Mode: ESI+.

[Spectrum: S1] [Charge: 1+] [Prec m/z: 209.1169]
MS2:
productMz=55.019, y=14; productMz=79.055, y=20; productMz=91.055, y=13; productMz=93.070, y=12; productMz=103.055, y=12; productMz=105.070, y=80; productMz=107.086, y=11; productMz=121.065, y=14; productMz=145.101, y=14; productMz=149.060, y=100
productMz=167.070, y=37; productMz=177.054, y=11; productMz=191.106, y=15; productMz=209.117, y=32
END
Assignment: The ion is C12H17O3+. Collision energy 27.5.
Fragment ions: m/z 55.019 C3H3O+; m/z 79.055 C6H7+; m/z 91.055 C7H7+; m/z 93.070 C7H9+; m/z 103.055 C8H7+; m/z 105.070 C8H9+; m/z 107.086 C8H11+; m/z 121.065 C8H9O+; m/z 145.101 C11H13+; m/z 149.060 C9H9O2+; m/z 167.070 C9H11O3+; m/z 191.106 C12H15O2+; m/z 209.117 precursor

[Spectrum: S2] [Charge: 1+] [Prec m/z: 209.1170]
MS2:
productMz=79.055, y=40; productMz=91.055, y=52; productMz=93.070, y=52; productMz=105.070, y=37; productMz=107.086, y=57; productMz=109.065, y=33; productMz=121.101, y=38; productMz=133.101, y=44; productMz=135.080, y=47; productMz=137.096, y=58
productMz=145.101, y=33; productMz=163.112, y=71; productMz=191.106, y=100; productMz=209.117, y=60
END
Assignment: The ion is C12H17O3+. Collision energy 27.5.
Fragment ions: m/z 79.055 C6H7+; m/z 91.055 C7H7+; m/z 93.070 C7H9+; m/z 105.070 C8H9+; m/z 107.086 C8H11+; m/z 109.065 C7H9O+; m/z 121.101 C9H13+; m/z 133.101 C10H13+; m/z 135.080 C9H11O+; m/z 137.096 C9H13O+; m/z 145.101 C11H13+; m/z 163.112 C11H15O+; m/z 191.106 C12H15O2+; m/z 209.117 precursor

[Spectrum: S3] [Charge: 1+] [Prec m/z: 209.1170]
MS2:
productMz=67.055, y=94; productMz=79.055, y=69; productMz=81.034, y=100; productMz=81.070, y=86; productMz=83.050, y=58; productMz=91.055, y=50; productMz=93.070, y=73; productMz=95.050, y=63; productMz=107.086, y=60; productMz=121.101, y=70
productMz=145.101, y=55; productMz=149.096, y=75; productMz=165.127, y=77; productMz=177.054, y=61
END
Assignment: The ion is C12H17O3+. Collision energy 27.5.
Fragment ions: m/z 67.055 C5H7+; m/z 79.055 C6H7+; m/z 81.034 C5H5O+; m/z 81.070 C6H9+; m/z 83.050 C5H7O+; m/z 91.055 C7H7+; m/z 93.070 C7H9+; m/z 95.050 C6H7O+; m/z 107.086 C8H11+; m/z 121.101 C9H13+; m/z 145.101 C11H13+; m/z 149.096 C10H13O+; m/z 165.127 C11H17O+

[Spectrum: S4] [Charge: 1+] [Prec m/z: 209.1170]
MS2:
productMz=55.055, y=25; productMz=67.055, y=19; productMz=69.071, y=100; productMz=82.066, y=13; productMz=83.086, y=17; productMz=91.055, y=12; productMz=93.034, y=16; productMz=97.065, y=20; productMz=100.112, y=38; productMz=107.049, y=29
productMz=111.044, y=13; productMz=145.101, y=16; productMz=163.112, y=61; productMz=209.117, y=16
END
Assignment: The ion is C12H17O3+. Collision energy 27.5.
Fragment ions: m/z 55.055 C4H7+; m/z 67.055 C5H7+; m/z 69.071 C5H9+; m/z 83.086 C6H11+; m/z 91.055 C7H7+; m/z 93.034 C6H5O+; m/z 97.065 C6H9O+; m/z 107.049 C7H7O+; m/z 111.044 C6H7O2+; m/z 145.101 C11H13+; m/z 163.112 C11H15O+; m/z 209.117 precursor

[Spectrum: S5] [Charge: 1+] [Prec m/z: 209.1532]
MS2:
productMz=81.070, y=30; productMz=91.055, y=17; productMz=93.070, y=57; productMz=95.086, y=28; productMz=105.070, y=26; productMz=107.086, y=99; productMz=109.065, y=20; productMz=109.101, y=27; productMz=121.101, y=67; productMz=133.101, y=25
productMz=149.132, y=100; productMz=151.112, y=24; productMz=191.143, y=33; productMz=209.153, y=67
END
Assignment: The ion is C13H21O2+. Collision energy 27.5.
Fragment ions: m/z 81.070 C6H9+; m/z 91.055 C7H7+; m/z 93.070 C7H9+; m/z 95.086 C7H11+; m/z 105.070 C8H9+; m/z 107.086 C8H11+; m/z 109.065 C7H9O+; m/z 109.101 C8H13+; m/z 121.101 C9H13+; m/z 133.101 C10H13+; m/z 149.132 C11H17+; m/z 151.112 C10H15O+; m/z 191.143 C13H19O+; m/z 209.153 precursor

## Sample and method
Organism listed for the study: Coriandrum sativum
MS platform: Q Exactive
Title: Reference metabolome of Coriandrum sativum, several tissues, redundant spectra removed
